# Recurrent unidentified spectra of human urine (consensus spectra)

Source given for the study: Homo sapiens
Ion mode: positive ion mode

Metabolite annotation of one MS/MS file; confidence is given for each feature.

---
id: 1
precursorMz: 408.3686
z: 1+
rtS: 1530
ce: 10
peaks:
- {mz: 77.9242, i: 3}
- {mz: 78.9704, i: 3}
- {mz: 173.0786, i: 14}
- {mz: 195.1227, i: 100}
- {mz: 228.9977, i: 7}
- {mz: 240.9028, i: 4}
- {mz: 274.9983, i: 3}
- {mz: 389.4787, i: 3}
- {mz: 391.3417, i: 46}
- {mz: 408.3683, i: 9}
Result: Ion C22H50NO5+, likely [M+NH4]+ of C22H46O5; structure open.
Peaks: 195.1227 C8H19O5+; 391.3417 C22H47O5+ (NH3 lost); 408.3683 C22H50NO5+ precursor
Ranked candidates for C22H46O5 [M+NH4]+: 2-[2-[2-(2-tetradecoxyethoxy)ethoxy]ethoxy]ethanol, CCCCCCCCCCCCCCOCCOCCOCCOCCO: 0.31; not listed: 0.69

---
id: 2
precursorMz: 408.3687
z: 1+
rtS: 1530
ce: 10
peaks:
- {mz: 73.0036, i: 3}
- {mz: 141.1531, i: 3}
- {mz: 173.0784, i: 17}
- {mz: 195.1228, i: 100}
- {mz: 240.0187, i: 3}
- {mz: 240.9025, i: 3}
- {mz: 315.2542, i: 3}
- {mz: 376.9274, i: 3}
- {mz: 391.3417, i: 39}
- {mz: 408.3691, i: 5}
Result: Ion C22H50NO5+, likely [M+NH4]+ of C22H46O5; structure open.
Peaks: 195.1228 C8H19O5+; 391.3417 C22H47O5+ (NH3 lost); 408.3691 C22H50NO5+ precursor
Ranked candidates for C22H46O5 [M+NH4]+: 2-[2-[2-(2-tetradecoxyethoxy)ethoxy]ethoxy]ethanol, CCCCCCCCCCCCCCOCCOCCOCCOCCO: 0.31; not listed: 0.69

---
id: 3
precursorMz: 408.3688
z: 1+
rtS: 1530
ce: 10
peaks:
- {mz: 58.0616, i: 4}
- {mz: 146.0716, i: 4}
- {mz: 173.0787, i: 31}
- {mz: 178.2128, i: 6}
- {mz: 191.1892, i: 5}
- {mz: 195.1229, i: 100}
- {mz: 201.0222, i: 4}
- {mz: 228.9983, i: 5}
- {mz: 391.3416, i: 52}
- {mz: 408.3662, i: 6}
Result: Ion C22H50NO5+, likely [M+NH4]+ of C22H46O5; structure open.
Peaks: 195.1229 C8H19O5+; 391.3416 C22H47O5+ (NH3 lost); 408.3662 C22H50NO5+ precursor
Ranked candidates for C22H46O5 [M+NH4]+: 2-[2-[2-(2-tetradecoxyethoxy)ethoxy]ethoxy]ethanol, CCCCCCCCCCCCCCOCCOCCOCCOCCO: 0.31; not listed: 0.69

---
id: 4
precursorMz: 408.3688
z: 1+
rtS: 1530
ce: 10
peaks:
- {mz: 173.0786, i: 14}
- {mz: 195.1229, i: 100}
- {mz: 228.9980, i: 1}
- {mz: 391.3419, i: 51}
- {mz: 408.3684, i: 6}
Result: Ion C22H50NO5+, likely [M+NH4]+ of C22H46O5; structure open. Class: Organooxygen compounds.
Peaks: 195.1229 C8H19O5+; 391.3419 C22H47O5+ (NH3 lost); 408.3684 C22H50NO5+ precursor
Ranked candidates for C22H46O5 [M+NH4]+: 2-[2-[2-(2-tetradecoxyethoxy)ethoxy]ethoxy]ethanol, CCCCCCCCCCCCCCOCCOCCOCCOCCO: 0.31; not listed: 0.69

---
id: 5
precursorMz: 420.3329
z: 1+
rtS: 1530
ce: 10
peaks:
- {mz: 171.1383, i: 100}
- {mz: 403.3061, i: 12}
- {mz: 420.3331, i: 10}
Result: Composition C22H46NO6+; not identified further.
Peaks: 171.1383 C10H19O2+; 403.3061 C22H43O6+ (NH3 lost); 420.3331 C22H46NO6+ precursor

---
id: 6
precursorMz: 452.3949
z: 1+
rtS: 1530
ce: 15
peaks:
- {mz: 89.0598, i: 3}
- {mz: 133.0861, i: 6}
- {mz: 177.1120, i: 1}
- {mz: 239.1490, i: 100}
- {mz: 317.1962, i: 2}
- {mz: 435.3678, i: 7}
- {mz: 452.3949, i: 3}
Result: Ion C24H54NO6+, likely [M+NH4]+ of C24H50O6; structure open.
Peaks: 239.1490 C10H23O6+; 435.3678 C24H51O6+ (NH3 lost); 452.3949 C24H54NO6+ precursor
Ranked candidates for C24H50O6 [M+NH4]+: CCCCCCCCCCCCCCOCCOCCOCCOCCOCCO: 0.43; CCCCCCCCCCCCC(C)OCCOCCOCCOCCOCCO (in silico): 0.05; not listed: 0.52

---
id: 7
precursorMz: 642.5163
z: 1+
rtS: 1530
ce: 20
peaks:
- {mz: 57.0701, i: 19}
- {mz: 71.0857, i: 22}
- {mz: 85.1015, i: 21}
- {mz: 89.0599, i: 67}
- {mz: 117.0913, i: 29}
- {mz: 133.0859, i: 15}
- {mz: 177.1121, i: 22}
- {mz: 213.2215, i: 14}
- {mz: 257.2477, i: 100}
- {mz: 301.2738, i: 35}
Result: Composition C33H72NO10+; not identified further.
Peaks: 57.0701 C4H9+; 71.0857 C5H11+; 85.1015 C6H13+; 89.0599 C4H9O2+; 117.0913 C6H13O2+; 133.0859 C6H13O3+; 177.1121 C8H17O4+; 213.2215 C14H29O+; 257.2477 C16H33O2+; 301.2738 C18H37O3+

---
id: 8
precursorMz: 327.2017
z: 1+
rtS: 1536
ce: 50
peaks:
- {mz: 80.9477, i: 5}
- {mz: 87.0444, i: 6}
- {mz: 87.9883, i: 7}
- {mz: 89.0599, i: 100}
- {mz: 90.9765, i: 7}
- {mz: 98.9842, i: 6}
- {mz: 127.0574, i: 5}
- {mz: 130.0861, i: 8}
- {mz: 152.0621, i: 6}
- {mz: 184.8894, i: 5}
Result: C14H30O8, seen as [M+H]+; assigned to heptaethylene glycol, OCCOCCOCCOCCOCCOCCOCCO.
Peaks: 87.0444 C4H7O2+; 89.0599 C4H9O2+ (*CCOCCO)
Ranked candidates for C14H30O8 [M+H]+: heptaethylene glycol, OCCOCCOCCOCCOCCOCCOCCO: 0.93; not listed: 0.07

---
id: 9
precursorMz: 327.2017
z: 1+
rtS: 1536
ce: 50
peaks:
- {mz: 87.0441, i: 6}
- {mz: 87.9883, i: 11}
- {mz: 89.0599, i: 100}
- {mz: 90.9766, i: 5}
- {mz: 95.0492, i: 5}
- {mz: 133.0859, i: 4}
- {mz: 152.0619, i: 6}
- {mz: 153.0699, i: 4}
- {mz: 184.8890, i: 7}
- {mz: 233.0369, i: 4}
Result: C14H30O8, seen as [M+H]+; assigned to heptaethylene glycol, OCCOCCOCCOCCOCCOCCOCCO.
Peaks: 87.0441 C4H7O2+; 89.0599 C4H9O2+ (*CCOCCO); 95.0492 C6H7O+; 153.0699 C12H9+ (C2H22O8 lost)
Ranked candidates for C14H30O8 [M+H]+: heptaethylene glycol, OCCOCCOCCOCCOCCOCCOCCO: 0.93; not listed: 0.07

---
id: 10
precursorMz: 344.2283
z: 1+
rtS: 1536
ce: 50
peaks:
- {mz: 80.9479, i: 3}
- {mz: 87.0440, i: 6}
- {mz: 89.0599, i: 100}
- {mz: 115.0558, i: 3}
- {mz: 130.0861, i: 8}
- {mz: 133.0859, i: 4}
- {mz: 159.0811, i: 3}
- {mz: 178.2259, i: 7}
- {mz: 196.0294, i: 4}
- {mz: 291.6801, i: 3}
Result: C14H30O8, seen as [M+NH4]+; assigned to heptaethylene glycol, OCCOCCOCCOCCOCCOCCOCCO.
Peaks: 87.0440 C4H7O2+; 89.0599 C4H9O2+ (*CCOCCO); 133.0859 C6H13O3+ (*CCOCCOCCO)
Ranked candidates for C14H30O8 [M+NH4]+: heptaethylene glycol, OCCOCCOCCOCCOCCOCCOCCO: 0.97; not listed: 0.03

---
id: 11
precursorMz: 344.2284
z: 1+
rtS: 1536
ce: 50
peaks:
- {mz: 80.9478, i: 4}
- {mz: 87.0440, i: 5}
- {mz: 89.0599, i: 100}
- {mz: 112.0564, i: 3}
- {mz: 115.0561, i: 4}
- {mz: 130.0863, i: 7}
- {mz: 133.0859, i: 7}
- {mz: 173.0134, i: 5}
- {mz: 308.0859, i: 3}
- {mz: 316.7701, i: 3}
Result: C14H30O8, seen as [M+NH4]+; assigned to heptaethylene glycol, OCCOCCOCCOCCOCCOCCOCCO.
Peaks: 87.0440 C4H7O2+; 89.0599 C4H9O2+ (*CCOCCO); 133.0859 C6H13O3+ (*CCOCCOCCO)
Ranked candidates for C14H30O8 [M+NH4]+: heptaethylene glycol, OCCOCCOCCOCCOCCOCCOCCO: 0.99; not listed: 0.01

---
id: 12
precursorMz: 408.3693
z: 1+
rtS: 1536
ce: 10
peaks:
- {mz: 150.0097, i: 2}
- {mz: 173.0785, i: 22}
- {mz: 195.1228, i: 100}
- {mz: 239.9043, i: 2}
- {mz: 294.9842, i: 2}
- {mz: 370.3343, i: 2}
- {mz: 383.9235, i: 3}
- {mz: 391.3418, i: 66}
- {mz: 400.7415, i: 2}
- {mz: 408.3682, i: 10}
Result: Ion C22H50NO5+, likely [M+NH4]+ of C22H46O5; structure open. Class: Organooxygen compounds.
Peaks: 195.1228 C8H19O5+; 391.3418 C22H47O5+ (NH3 lost); 408.3682 C22H50NO5+ precursor
Ranked candidates for C22H46O5 [M+NH4]+: 2-[2-[2-(2-tetradecoxyethoxy)ethoxy]ethoxy]ethanol, CCCCCCCCCCCCCCOCCOCCOCCOCCO: 0.31; not listed: 0.69

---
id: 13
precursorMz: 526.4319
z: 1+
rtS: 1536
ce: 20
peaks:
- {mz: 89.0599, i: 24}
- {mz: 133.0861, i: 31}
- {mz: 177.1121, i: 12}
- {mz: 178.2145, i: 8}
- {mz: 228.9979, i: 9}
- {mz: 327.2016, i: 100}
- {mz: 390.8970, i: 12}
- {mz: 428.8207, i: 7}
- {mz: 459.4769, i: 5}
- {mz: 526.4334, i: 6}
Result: Ion C27H60NO8+, likely [M+NH4]+ of C27H56O8; structure open.
Peaks: 327.2016 C14H31O8+ (C13H29N lost); 526.4334 C27H60NO8+ precursor
Ranked candidates for C27H56O8 [M+NH4]+: CCCCCCCCCCCC(C)OCCOCCOCCOCCOCCOCCOCCO (in silico): 0.07; CCCCCCCCCCCCCOCCOCCOCCOCCOCCOCCOCCO: 0.07; not listed: 0.86

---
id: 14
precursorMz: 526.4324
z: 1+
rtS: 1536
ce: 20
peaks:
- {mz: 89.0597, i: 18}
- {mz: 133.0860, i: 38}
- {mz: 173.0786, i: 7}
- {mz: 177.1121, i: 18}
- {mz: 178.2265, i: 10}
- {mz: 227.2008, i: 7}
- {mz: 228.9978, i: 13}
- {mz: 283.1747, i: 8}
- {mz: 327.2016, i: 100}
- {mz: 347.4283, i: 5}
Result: Ion C27H60NO8+, likely [M+NH4]+ of C27H56O8; structure open.
Peaks: 227.2008 C14H27O2+; 283.1747 C12H27O7+; 327.2016 C14H31O8+ (C13H29N lost)
Ranked candidates for C27H56O8 [M+NH4]+: CCCCCCCCCCCC(C)OCCOCCOCCOCCOCCOCCOCCO (in silico): 0.07; CCCCCCCCCCCCCOCCOCCOCCOCCOCCOCCOCCO: 0.07; not listed: 0.86

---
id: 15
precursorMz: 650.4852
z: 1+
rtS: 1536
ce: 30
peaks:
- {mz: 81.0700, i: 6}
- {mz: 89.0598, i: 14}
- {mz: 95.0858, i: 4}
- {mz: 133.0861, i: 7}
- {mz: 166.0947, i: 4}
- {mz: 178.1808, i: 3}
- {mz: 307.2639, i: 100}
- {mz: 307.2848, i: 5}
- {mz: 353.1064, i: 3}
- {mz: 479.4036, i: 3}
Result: Ion C34H68NO10+, likely [M+NH4]+ of C34H64O10; structure open. Class: Fatty Acyls.
Peaks: 81.0700 C6H9+; 307.2639 C20H35O2+
Ranked candidates for C34H64O10 [M+NH4]+: CCCCCC=CCC=CCCCCCCCC(=O)OCCOCCOCCOCCOCCOCCOCCOCCO (in silico): 0.19; not listed: 0.81

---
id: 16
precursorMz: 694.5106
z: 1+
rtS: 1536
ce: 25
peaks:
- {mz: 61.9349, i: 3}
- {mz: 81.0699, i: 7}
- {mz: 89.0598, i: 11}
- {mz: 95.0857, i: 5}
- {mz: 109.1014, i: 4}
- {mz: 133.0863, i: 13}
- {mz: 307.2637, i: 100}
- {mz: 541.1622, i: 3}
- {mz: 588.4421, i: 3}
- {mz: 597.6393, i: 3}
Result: Ion C36H72NO11+, likely [M+NH4]+ of C36H68O11; structure open. Class: Fatty Acyls.
Peaks: 81.0699 C6H9+; 89.0598 C4H9O2+; 95.0857 C7H11+; 109.1014 C8H13+; 133.0863 C6H13O3+; 307.2637 C20H35O2+
Ranked candidates for C36H68O11 [M+NH4]+: CCCCCC=CCC=CCCCCCCCC(=O)OCCOCCOCCOCCOCCOCCOCCOCCOCCO (in silico): 0.22; not listed: 0.78

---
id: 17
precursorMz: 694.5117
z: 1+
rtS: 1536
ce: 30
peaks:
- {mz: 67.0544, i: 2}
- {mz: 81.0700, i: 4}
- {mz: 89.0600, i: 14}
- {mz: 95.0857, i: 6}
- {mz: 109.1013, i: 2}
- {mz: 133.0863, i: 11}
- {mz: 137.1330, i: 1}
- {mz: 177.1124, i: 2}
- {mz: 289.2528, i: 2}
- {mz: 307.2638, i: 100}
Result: Ion C36H72NO11+, likely [M+NH4]+ of C36H68O11; structure open.
Peaks: 81.0700 C6H9+; 89.0600 C4H9O2+; 95.0857 C7H11+; 133.0863 C6H13O3+; 307.2638 C20H35O2+
Ranked candidates for C36H68O11 [M+NH4]+: CCCCCC=CCC=CCCCCCCCC(=O)OCCOCCOCCOCCOCCOCCOCCOCCOCCO (in silico): 0.22; not listed: 0.78

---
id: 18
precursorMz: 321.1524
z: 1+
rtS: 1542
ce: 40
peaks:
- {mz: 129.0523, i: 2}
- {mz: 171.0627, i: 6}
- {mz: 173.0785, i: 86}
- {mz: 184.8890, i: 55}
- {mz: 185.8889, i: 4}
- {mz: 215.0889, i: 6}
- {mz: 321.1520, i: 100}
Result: Ion C12H26NaO8+, likely [M+Na]+ of C12H26O8; structure open.
Peaks: 171.0627 C6H12NaO4+ (C6H14O4 lost); 173.0785 C6H14NaO4+ (C6H12O4 lost); 215.0889 C8H16NaO5+ (C4H10O3 lost); 321.1520 C12H26NaO8+ precursor
Ranked candidates for C12H26O8 [M+Na]+: OCCOCCOCCOCC(O)OCCOCCO: 0.08; OCCOCCOCCOC(CO)OCCOCCO (in silico): 0.07; OCCOCCOCCOC(O)COCCOCCO (in silico): 0.04; not listed: 0.81

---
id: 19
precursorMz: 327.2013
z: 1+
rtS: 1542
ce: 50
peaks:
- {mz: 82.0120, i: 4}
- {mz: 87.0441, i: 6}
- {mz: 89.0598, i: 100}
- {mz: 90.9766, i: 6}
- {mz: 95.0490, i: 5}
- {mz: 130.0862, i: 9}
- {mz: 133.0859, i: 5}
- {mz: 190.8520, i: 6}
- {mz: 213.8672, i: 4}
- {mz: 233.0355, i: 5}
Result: C14H30O8, seen as [M+H]+; assigned to heptaethylene glycol, OCCOCCOCCOCCOCCOCCOCCO.
Peaks: 87.0441 C4H7O2+; 89.0598 C4H9O2+ (*CCOCCO); 95.0490 C6H7O+; 133.0859 C6H13O3+ (*CCOCCOCCO)
Ranked candidates for C14H30O8 [M+H]+: heptaethylene glycol, OCCOCCOCCOCCOCCOCCOCCO: 1.00; not listed: 0.00

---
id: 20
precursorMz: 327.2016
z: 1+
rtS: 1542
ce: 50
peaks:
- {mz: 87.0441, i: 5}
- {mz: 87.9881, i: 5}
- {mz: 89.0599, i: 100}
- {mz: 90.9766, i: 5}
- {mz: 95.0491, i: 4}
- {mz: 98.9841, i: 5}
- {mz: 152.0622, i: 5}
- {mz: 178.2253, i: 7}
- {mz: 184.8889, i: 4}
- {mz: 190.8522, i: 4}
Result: C14H30O8, seen as [M+H]+; assigned to heptaethylene glycol, OCCOCCOCCOCCOCCOCCOCCO.
Peaks: 87.0441 C4H7O2+; 89.0599 C4H9O2+ (*CCOCCO)
Ranked candidates for C14H30O8 [M+H]+: heptaethylene glycol, OCCOCCOCCOCCOCCOCCOCCO: 0.94; not listed: 0.06

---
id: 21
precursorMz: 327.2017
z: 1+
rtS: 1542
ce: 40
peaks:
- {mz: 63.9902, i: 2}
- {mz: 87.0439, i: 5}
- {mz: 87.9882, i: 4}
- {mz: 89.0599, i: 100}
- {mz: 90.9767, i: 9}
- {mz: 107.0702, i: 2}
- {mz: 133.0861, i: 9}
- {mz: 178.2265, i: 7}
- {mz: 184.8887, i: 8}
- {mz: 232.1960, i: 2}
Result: C14H30O8, seen as [M+H]+; assigned to heptaethylene glycol, OCCOCCOCCOCCOCCOCCOCCO.
Peaks: 87.0439 C4H7O2+; 89.0599 C4H9O2+ (*CCOCCO); 133.0861 C6H13O3+ (*CCOCCOCCO)
Ranked candidates for C14H30O8 [M+H]+: heptaethylene glycol, OCCOCCOCCOCCOCCOCCOCCO: 0.94; not listed: 0.06

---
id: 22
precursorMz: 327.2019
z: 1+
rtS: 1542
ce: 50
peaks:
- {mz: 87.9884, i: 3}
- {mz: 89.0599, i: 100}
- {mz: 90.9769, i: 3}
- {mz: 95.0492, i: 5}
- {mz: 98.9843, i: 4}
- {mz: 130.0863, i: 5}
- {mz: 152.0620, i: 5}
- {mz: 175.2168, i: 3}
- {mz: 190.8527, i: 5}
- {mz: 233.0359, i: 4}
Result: C14H30O8, seen as [M+H]+; assigned to heptaethylene glycol, OCCOCCOCCOCCOCCOCCOCCO.
Peaks: 89.0599 C4H9O2+ (*CCOCCO); 95.0492 C6H7O+
Ranked candidates for C14H30O8 [M+H]+: heptaethylene glycol, OCCOCCOCCOCCOCCOCCOCCO: 0.94; not listed: 0.06

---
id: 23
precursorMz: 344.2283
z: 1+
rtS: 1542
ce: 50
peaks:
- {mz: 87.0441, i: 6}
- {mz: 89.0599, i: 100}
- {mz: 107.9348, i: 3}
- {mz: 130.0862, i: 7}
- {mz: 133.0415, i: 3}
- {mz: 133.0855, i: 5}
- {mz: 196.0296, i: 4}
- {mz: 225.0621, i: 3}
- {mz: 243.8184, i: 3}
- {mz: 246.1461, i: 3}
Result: C14H30O8, seen as [M+NH4]+; assigned to heptaethylene glycol, OCCOCCOCCOCCOCCOCCOCCO. Class: Organooxygen compounds.
Peaks: 87.0441 C4H7O2+; 89.0599 C4H9O2+ (*CCOCCO); 133.0855 C6H13O3+ (*CCOCCOCCO)
Ranked candidates for C14H30O8 [M+NH4]+: heptaethylene glycol, OCCOCCOCCOCCOCCOCCOCCO: 0.96; not listed: 0.04

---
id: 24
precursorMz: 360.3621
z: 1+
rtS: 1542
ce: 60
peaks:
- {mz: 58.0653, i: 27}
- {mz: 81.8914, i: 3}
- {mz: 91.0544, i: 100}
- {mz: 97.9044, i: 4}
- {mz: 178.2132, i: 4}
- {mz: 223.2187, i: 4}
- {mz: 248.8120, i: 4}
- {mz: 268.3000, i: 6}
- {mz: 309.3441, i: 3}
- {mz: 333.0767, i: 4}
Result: Cetalkonium, CCCCCCCCCCCCCCCC[N+](C)(C)Cc1ccccc1 or a close isomer (C25H46N, [M]+). Class: Benzene and substituted derivatives.
Peaks: 58.0653 C3H8N+; 91.0544 C7H7+; 268.3000 C18H38N+ (C7H8 lost)
Ranked candidates for C25H46N [M]+: Cetalkonium, CCCCCCCCCCCCCCCC[N+](C)(C)Cc1ccccc1: 0.95; not listed: 0.05

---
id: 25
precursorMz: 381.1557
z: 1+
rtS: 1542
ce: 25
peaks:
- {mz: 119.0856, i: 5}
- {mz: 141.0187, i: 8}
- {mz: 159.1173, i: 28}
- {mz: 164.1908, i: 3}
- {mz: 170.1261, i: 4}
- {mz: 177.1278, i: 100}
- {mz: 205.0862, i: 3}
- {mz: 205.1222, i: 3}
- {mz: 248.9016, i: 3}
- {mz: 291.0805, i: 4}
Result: Composition C19H25O8+; not identified further.
Peaks: 119.0856 C9H11+; 141.0187 C6H5O4+; 159.1173 C12H15+; 177.1278 C12H17O+

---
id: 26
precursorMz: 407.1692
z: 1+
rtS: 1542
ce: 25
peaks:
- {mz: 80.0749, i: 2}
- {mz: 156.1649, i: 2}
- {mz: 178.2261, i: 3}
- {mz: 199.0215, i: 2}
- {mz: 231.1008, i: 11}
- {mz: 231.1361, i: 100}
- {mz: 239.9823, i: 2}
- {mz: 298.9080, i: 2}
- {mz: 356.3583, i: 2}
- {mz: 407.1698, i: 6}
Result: Ion C19H28NaO8+, likely [M+Na]+ of C19H28O8; structure open.
Peaks: 231.1361 C13H20NaO2+ (C6H8O6 lost); 407.1698 C19H28NaO8+ precursor

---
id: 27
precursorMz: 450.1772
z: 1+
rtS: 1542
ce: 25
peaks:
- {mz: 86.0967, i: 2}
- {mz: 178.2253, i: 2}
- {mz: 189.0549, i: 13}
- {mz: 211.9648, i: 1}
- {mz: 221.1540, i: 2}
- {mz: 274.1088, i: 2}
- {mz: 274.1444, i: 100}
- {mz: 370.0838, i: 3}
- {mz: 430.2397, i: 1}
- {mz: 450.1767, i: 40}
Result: Ion C22H28NO9+, likely [M+H]+ of C22H27NO9; structure open.
Peaks: 189.0549 C11H9O3+; 274.1444 C16H20NO3+ (C6H8O6 lost); 450.1767 C22H28NO9+ precursor
Ranked candidates for C22H27NO9 [M+H]+: O=C(O)C1OC(Oc2cc(C=CC=CC(=O)N3CCCCC3)ccc2O)C(O)C(O)C1O: 0.13; O=C(O)C1OC(Oc2ccc(C=CC=CC(=O)N3CCCCC3)cc2O)C(O)C(O)C1O (in silico): 0.12; not listed: 0.75

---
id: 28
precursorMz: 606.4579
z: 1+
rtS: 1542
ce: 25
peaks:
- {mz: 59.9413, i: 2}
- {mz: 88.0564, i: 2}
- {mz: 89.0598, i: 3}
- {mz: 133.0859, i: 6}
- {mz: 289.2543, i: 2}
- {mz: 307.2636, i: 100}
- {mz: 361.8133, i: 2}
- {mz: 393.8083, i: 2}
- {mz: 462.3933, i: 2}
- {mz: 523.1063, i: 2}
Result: Composition C30H65NNaO9+; not identified further. This ion alone may not settle the call.
Peaks: 133.0859 C6H13O3+; 307.2636 C20H35O2+

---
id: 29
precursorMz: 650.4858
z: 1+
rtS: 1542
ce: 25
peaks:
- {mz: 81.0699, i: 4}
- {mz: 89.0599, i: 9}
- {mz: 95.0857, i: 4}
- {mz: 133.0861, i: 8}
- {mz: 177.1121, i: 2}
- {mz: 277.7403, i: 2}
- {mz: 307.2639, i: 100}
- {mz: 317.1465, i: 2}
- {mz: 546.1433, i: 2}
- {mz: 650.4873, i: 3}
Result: Ion C34H68NO10+, likely [M+NH4]+ of C34H64O10; structure open. Class: Fatty Acyls.
Peaks: 307.2639 C20H35O2+; 650.4873 C34H68NO10+ precursor
Ranked candidates for C34H64O10 [M+NH4]+: CCCCCC=CCC=CCCCCCCCC(=O)OCCOCCOCCOCCOCCOCCOCCOCCO (in silico): 0.19; not listed: 0.81

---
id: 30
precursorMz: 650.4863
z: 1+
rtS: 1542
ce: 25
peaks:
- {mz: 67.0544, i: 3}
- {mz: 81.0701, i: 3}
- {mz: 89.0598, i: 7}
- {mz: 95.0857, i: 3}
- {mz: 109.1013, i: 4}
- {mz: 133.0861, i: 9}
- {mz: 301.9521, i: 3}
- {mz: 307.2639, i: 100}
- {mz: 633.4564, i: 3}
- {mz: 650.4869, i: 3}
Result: Ion C34H68NO10+, likely [M+NH4]+ of C34H64O10; structure open. Class: Fatty Acyls.
Peaks: 307.2639 C20H35O2+; 650.4869 C34H68NO10+ precursor
Ranked candidates for C34H64O10 [M+NH4]+: CCCCCC=CCC=CCCCCCCCC(=O)OCCOCCOCCOCCOCCOCCOCCOCCO (in silico): 0.19; not listed: 0.81
